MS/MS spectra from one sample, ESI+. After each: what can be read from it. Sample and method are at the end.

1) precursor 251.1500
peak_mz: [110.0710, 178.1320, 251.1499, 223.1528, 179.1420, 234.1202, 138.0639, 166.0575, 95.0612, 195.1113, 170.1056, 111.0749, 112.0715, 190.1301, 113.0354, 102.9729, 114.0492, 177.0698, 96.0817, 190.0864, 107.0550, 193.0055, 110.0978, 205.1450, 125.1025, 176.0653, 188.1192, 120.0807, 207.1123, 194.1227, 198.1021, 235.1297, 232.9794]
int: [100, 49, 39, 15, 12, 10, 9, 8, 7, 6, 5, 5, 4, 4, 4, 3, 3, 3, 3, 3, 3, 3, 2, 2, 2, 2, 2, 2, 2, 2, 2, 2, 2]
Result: Composition C12H19N4O2+; not identified further. Class: Carboxylic acids and derivatives. It comes off at 318 s.
Peak formulas, by exact mass: 251.1499: C12H19N4O2+ (precursor); 223.1528: C11H19N4O+; 195.1113: C10H15N2O2+; 178.1320: C10H16N3+; 110.0710: C5H8N3+; 95.0612: C5H7N2+

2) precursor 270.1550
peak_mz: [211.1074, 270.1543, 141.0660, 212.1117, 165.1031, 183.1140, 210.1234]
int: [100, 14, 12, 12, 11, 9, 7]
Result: Likely formula C11H19N5O3 ([M+H]+, ion C11H20N5O3+). Class: Carboxylic acids and derivatives. It comes off at 167 s.
Peak formulas, by exact mass: 270.1543: C11H20N5O3+ (precursor); 211.1074: C10H15N2O3+; 210.1234: C10H16N3O2+; 183.1140: C9H15N2O2+; 165.1031: C9H13N2O+; 141.0660: C6H9N2O2+
Chance of each structure for C11H19N5O3 [M+H]+: N=C(N)NCCCC1NC(=O)C2CC(O)CN2C1=O (in silico): 15%; NC(N)=NCCCC1NC2CCC(C(=O)O)N2C1=O (in silico): 3%; not listed: 82%

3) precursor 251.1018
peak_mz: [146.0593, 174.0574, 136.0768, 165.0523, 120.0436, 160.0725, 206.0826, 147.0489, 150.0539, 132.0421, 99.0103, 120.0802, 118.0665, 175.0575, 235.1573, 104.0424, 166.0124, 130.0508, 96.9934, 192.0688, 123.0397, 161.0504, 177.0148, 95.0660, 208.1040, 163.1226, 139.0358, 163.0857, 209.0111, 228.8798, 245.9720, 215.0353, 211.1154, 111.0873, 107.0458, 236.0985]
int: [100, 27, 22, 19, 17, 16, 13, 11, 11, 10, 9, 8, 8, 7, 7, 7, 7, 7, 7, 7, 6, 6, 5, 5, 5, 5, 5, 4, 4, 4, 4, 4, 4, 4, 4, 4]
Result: Likely formula C12H14N2O4 ([M+H]+, ion C12H15N2O4+). It comes off at 575 s.
Peak formulas, by exact mass: 206.0826: C11H12NO3+; 166.0124: C7H4NO4+; 163.1226: C10H15N2+; 163.0857: C9H11N2O+; 150.0539: C8H8NO2+; 146.0593: C9H8NO+; 136.0768: C8H10NO+; 130.0508: C5H8NO3+; 123.0397: C2H7N2O4+; 120.0802: C8H10N+; 120.0436: C7H6NO+; 118.0665: C8H8N+; 96.9934: C4HO3+

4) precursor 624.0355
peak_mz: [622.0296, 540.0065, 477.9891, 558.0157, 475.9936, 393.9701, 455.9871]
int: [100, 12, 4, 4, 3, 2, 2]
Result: No annotation. It comes off at 159 s.

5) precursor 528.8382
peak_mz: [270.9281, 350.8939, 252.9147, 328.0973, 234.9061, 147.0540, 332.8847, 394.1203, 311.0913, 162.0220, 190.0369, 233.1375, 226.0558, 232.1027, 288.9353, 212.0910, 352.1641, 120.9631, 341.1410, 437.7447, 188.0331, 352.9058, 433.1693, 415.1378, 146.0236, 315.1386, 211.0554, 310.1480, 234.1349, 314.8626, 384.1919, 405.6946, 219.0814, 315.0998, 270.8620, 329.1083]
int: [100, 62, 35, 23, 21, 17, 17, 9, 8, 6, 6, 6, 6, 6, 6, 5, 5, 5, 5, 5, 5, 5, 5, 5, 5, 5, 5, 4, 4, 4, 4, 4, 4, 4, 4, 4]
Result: Not annotated. It comes off at 258 s.

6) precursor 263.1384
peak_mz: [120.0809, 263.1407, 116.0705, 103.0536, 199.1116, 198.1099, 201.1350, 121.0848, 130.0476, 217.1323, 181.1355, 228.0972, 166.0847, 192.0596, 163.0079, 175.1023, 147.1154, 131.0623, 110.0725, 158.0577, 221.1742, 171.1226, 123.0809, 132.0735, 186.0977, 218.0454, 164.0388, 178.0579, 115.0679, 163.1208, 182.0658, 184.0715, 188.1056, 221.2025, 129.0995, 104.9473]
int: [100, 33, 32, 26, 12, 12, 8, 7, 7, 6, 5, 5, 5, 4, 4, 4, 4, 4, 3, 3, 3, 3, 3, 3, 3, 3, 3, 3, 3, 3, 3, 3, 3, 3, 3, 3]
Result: Composition C14H19N2O3+; not identified further. Class: Carboxylic acids and derivatives. It comes off at 515 s.
Peak formulas, by exact mass: 263.1407: C14H19N2O3+ (precursor); 217.1323: C13H17N2O+; 181.1355: C10H17N2O+; 166.0847: C9H12NO2+; 120.0809: C8H10N+; 116.0705: C5H10NO2+; 103.0536: C8H7+

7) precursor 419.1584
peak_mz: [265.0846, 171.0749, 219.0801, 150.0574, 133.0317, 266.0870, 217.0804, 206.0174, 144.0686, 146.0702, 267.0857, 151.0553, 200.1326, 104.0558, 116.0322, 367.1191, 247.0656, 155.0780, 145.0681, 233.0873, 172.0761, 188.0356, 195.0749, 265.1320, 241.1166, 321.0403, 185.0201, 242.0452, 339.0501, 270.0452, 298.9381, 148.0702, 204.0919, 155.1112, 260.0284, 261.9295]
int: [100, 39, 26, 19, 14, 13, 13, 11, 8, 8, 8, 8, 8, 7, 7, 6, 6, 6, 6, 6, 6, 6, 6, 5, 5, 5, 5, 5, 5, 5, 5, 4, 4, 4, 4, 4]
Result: Level 4: C22H21F3N2O3 | [M+H]+. It comes off at 406 s.
Peak formulas, by exact mass: 247.0656: C13H9F2N2O+; 242.0452: C11H7F3NO2+; 188.0356: C10H6NO3+; 155.0780: C5H10F3N2+; 150.0574: C5H9FNO3+

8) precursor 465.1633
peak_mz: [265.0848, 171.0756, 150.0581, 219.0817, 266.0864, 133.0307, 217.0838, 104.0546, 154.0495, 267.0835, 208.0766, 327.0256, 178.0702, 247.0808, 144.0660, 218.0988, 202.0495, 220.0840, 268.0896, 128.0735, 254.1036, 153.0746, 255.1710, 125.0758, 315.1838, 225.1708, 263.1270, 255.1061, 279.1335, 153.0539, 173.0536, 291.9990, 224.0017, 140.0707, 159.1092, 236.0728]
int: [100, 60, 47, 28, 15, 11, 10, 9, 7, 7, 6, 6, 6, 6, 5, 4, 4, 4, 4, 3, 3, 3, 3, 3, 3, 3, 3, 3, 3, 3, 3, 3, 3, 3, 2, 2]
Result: No annotation. It comes off at 406 s.

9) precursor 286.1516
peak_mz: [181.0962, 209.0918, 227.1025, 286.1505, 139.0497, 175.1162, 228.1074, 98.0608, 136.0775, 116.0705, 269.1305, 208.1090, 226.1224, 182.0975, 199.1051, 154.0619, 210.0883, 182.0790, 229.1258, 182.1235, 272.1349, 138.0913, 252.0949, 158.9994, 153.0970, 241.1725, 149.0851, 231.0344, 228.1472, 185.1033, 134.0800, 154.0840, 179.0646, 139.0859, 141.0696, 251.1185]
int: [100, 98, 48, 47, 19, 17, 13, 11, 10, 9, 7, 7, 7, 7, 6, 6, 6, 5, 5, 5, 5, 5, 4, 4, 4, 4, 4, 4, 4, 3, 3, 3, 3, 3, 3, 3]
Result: Likely formula C11H19N5O4 ([M+H]+, ion C11H20N5O4+). Class: Carboxylic acids and derivatives. It comes off at 125 s.
Peak formulas, by exact mass: 286.1505: C11H20N5O4+ (precursor); 272.1349: C10H18N5O4+; 227.1025: C10H15N2O4+; 210.0883: C9H12N3O3+; 209.0918: C10H13N2O3+; 208.1090: C10H14N3O2+; 181.0962: C9H13N2O2+; 154.0619: C6H8N3O2+; 139.0497: C6H7N2O2+; 138.0913: C8H12NO+; 136.0775: C8H10NO+; 116.0705: C5H10NO2+; 98.0608: C5H8NO+
Chance of each structure for C11H19N5O4 [M+H]+: cyclo(L-arginyl-glutamyl), N=C(N)NCCCC1NC(=O)C(CCC(=O)O)NC1=O: 50%; NC(N)=NCCCC(NC(=O)C1CCC(=O)N1)C(=O)O: 3%; not listed: 47%

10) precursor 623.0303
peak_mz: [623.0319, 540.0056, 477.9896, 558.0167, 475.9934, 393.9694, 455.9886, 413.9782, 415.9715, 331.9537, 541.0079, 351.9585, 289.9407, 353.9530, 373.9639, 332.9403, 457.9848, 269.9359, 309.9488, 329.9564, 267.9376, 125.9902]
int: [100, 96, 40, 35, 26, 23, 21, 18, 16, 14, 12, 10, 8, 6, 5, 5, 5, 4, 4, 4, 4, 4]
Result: No annotation. It comes off at 610 s.

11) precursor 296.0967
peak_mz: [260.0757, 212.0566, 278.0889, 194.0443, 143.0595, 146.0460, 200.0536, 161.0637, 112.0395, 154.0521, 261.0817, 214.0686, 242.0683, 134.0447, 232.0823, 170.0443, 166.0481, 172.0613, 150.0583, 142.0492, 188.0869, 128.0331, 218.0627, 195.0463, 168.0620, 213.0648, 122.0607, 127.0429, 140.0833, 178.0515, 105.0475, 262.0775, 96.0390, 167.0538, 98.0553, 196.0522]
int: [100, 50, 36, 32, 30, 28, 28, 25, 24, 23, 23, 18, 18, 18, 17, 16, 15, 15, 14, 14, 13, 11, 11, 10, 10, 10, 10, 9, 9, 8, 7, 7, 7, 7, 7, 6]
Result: Likely formula C10H17NO9 ([M+H]+, ion C10H18NO9+). Class: Carboxylic acids and derivatives. It comes off at 133 s.
Peak formulas, by exact mass: 278.0889: C10H16NO8+; 260.0757: C10H14NO7+; 242.0683: C10H12NO6+; 232.0823: C9H14NO6+; 212.0566: C9H10NO5+; 200.0536: C8H10NO5+; 194.0443: C9H8NO4+; 178.0515: C9H8NO3+; 172.0613: C7H10NO4+; 170.0443: C7H8NO4+; 166.0481: C8H8NO3+; 146.0460: C5H8NO4+; 142.0492: C6H8NO3+; 134.0447: C4H8NO4+; 128.0331: C5H6NO3+; 122.0607: C7H8NO+; 112.0395: C5H6NO2+
Chance of each structure for C10H17NO9 [M+H]+: O=C(O)CC(NCC(=O)C(O)C(O)C(O)CO)C(=O)O: 17%; not listed: 83%

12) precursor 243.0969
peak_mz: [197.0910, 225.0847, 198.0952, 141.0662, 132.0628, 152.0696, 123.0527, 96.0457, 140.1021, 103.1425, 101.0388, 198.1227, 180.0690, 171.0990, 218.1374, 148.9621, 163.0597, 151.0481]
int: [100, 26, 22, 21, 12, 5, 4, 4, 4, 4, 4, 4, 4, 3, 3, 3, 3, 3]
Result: Likely formula C10H14N2O5 ([M+H]+, ion C10H15N2O5+). It comes off at 394 s.
Peak formulas, by exact mass: 225.0847: C10H13N2O4+; 197.0910: C9H13N2O3+; 152.0696: C8H10NO2+; 141.0662: C6H9N2O2+; 96.0457: C5H6NO+
Chance of each structure for C10H14N2O5 [M+H]+: O=C(O)CCC1NC(=O)C2CC(O)CN2C1=O (in silico): 13%; O=C(O)C(O)CC1NC(=O)C2CCCN2C1=O (in silico): 3%; not listed: 84%

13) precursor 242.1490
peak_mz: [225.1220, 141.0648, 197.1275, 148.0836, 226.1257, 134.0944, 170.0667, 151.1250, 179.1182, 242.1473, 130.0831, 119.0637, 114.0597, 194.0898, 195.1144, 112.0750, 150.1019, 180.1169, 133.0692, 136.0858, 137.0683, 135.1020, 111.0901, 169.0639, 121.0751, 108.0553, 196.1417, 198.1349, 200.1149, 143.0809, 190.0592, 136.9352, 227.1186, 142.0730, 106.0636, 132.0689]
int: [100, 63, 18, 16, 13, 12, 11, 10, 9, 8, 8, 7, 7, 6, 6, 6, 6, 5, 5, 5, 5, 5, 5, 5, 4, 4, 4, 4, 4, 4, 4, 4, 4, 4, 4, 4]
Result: Level 4: C11H19N3O3 | [M+H]+. It comes off at 100 s.
Peak formulas, by exact mass: 242.1473: C11H20N3O3+ (precursor); 225.1220: C11H17N2O3+; 197.1275: C10H17N2O2+; 195.1144: C10H15N2O2+; 179.1182: C10H15N2O+; 150.1019: C8H12N3+; 141.0648: C6H9N2O2+; 136.0858: C7H10N3+; 135.1020: C6H15O3+; 121.0751: C7H9N2+; 112.0750: C6H10NO+; 111.0901: C6H11N2+; 108.0553: C5H6N3+

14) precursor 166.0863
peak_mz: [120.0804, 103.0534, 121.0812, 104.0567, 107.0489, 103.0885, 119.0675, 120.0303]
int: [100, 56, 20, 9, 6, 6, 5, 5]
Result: [M+H]+ of C9H11NO2: Phenylalanine, NC(Cc1ccccc1)C(=O)O. Class: Carboxylic acids and derivatives. It comes off at 426 s.
Peak formulas, by exact mass: 120.0804: C8H10N+ phenylalanine immonium; 107.0489: C7H7O+; 103.0534: C8H7+
Chance of each structure for C9H11NO2 [M+H]+: Phenylalanine, NC(Cc1ccccc1)C(=O)O: 91%; not listed: 9%

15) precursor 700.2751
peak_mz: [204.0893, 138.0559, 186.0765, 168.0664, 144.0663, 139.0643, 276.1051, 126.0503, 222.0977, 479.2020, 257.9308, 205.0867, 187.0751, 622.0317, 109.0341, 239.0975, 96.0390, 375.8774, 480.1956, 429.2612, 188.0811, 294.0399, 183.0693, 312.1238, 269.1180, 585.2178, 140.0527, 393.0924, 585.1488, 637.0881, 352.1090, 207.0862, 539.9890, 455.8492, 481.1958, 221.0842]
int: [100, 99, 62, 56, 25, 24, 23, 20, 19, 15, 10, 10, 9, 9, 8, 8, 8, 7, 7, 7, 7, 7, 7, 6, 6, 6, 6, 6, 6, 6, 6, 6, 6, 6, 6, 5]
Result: Likely formula C27H45N3O18 ([M+H]+, ion C27H46N3O18+). Class: Organooxygen compounds. It comes off at 387 s.
Peak formulas, by exact mass: 585.2178: C22H37N2O16+; 481.1958: C20H33O13+; 480.1956: C16H34NO15+; 479.2020: C17H35O15+; 312.1238: C18H18NO4+; 269.1180: C17H17O3+; 222.0977: C8H16NO6+; 207.0862: C8H15O6+; 205.0867: C12H13O3+; 187.0751: C12H11O2+; 186.0765: C8H12NO4+; 168.0664: C8H10NO3+; 144.0663: C6H10NO3+; 138.0559: C7H8NO2+
Chance of each structure for C27H45N3O18 [M+H]+: CC(=O)NC1C(O)OC(CO)C(OC2OC(CO)C(OC3OC(CO)C(O)C(O)C3NC(C)=O)C(OC(C)C(=O)O)C2NC(C)=O)C1O: 47%; not listed: 53%

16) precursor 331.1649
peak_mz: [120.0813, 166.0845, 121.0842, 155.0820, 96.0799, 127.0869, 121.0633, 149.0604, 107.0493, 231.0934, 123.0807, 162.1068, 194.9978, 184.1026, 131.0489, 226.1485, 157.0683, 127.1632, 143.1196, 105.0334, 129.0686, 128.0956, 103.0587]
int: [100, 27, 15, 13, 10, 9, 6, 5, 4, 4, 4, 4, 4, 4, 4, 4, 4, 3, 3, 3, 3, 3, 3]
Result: Composition C18H23N2O4+; not identified further. Class: Carboxylic acids and derivatives. It comes off at 451 s.
Peak formulas, by exact mass: 231.0934: C16H11N2+; 166.0845: C9H12NO2+; 155.0820: C7H11N2O2+; 149.0604: C9H9O2+; 127.0869: C6H11N2O+; 123.0807: C8H11O+; 121.0633: C8H9O+; 120.0813: C8H10N+; 107.0493: C7H7O+; 96.0799: C6H10N+
Chance of each structure for C9H11NO2 [2M+H]+: Phenylalanine, NC(Cc1ccccc1)C(=O)O: 30%; not listed: 70%

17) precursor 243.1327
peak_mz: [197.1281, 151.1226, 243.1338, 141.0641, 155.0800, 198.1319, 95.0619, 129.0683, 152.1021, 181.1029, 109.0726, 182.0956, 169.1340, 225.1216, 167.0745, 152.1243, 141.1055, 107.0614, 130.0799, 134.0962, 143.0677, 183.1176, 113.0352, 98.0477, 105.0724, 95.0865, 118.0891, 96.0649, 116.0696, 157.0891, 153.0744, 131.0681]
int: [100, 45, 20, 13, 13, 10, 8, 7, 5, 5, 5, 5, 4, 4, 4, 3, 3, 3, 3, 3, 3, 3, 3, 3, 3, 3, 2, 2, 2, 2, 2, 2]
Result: Likely formula C11H18N2O4 ([M+H]+, ion C11H19N2O4+). It comes off at 534 s.
Peak formulas, by exact mass: 243.1338: C11H19N2O4+ (precursor); 197.1281: C10H17N2O2+; 169.1340: C9H17N2O+; 155.0800: C7H11N2O2+; 151.1226: C9H15N2+; 141.0641: C6H9N2O2+; 129.0683: C10H9+; 95.0619: C5H7N2+
Chance of each structure for C11H18N2O4 [M+H]+: CC(C)CC(NC(CCC#N)C(=O)O)C(=O)O (in silico): 11%; CC(C)CC(NC1=NC(C(=O)O)CC1)C(=O)O (in silico): 3%; not listed: 86%

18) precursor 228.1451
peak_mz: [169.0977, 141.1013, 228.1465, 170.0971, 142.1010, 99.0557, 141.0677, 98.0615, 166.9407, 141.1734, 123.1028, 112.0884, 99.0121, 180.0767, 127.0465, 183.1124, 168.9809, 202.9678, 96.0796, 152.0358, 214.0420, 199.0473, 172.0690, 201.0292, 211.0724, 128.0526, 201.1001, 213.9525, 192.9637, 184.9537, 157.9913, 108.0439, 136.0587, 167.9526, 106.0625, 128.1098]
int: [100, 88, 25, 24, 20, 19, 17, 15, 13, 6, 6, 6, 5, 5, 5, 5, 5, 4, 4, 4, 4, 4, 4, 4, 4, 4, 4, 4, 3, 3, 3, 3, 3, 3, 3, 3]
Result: Likely formula C9H17N5O2 ([M+H]+, ion C9H18N5O2+). It comes off at 121 s.
Peak formulas, by exact mass: 228.1465: C9H18N5O2+ (precursor); 169.0977: C8H13N2O2+; 141.1013: C7H13N2O+; 141.0677: C6H9N2O2+; 99.0557: C4H7N2O+; 98.0615: C5H8NO+; 96.0796: C6H10N+
Chance of each structure for C9H17N5O2 [M+H]+: CC1NC(=O)C(CCCNC(=N)N)NC1=O (in silico): 15%; not listed: 85%

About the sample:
Species named by the depositors: Colostethus panamansis
Mass spectrometer: maXis
Run details: extract: ethyl acetate; setting: dorsal skin; medium: R2A broth
Project: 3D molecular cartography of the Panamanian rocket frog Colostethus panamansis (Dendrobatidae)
Tags: Colostethus panamansis, 3D molecular cartography, skin-associated bacteria
MassIVE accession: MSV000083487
